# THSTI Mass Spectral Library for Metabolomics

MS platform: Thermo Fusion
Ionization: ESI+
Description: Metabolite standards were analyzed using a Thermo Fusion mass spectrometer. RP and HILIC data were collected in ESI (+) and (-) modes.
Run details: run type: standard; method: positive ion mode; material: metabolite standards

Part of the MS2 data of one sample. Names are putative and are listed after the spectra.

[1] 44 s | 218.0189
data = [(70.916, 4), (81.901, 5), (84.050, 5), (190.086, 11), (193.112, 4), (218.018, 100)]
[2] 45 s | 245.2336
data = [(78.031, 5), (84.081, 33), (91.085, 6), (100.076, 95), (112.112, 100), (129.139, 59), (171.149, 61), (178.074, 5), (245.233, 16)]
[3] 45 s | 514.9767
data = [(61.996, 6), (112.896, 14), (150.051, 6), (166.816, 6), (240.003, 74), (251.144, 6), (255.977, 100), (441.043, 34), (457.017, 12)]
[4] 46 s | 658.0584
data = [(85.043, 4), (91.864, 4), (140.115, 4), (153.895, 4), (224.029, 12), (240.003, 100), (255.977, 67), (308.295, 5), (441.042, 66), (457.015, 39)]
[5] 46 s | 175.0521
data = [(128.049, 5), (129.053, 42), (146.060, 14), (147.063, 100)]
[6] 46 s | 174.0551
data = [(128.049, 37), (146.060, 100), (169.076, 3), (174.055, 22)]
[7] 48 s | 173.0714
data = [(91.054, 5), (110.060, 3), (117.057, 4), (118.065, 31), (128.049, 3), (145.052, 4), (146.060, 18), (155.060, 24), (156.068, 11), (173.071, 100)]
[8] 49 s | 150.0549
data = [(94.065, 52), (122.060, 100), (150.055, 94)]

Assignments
1 (218.0189): Unassigned.
2 (245.2336): Level 2: N1-acetylspermine | C12H28N4O | [M+H]+ | CC(=O)NCCCNCCCCNCCCN.
Fragment ions: 245.233: C12H29N4O+ (precursor); 171.149: C9H19N2O+ (*CCCCNCCCNC(C)=O); 129.139: C7H17N2+ (*CCCCNCCCN); 112.112: C7H14N+ (loss of C5H15N3O); 100.076: C5H10NO+ (*CCCNC(C)=O); 84.081: C5H10N+ (loss of C7H19N3O)
3 (514.9767): No annotation.
4 (658.0584): Unknown.
5 (175.0521): Unassigned.
6 (174.0551): Ion C10H8NO2+, likely [M+H]+ of C10H7NO2; structure open.
Ranked candidates: 2-quinolinecarboxylic acid, O=C(O)c1ccc2ccccc2n1 as [M+H]+ 0.30; Quinoline-3-carboxylic acid, O=C(O)c1cnc2ccccc2c1 as [M+H]+ 0.08; (2-oxo-2,3-dihydro-1H-indol-3-yl)acetic acid, O=C(O)CC1C(O)=Nc2ccccc21 as [M+H-H2O]+ 0.04; none of these 0.58
Fragment ions: 174.055: C10H8NO2+ (precursor); 146.060: C9H8NO+ (loss of CO); 128.049: C9H6N+ (loss of CH2O2)
7 (173.0714): Ion C10H9N2O+, likely [M+H]+ of C10H8N2O; structure open.
Fragment ions: 173.071: C10H9N2O+ (precursor); 156.068: C10H8N2+•; 155.060: C10H7N2+ (loss of H2O); 146.060: C9H8NO+ (loss of HCN); 145.052: C9H7NO+•; 128.049: C9H6N+ (loss of CH3NO); 118.065: C8H8N+ (loss of C2HNO); 117.057: C8H7N+•; 91.054: C7H7+ (loss of C3H2N2O)
8 (150.0549): Composition C8H8NO2+; not identified further.
Fragment ions: 150.055: C8H8NO2+ (precursor); 122.060: C7H8NO+ (loss of CO); 94.065: C6H8N+ (loss of C2O2)
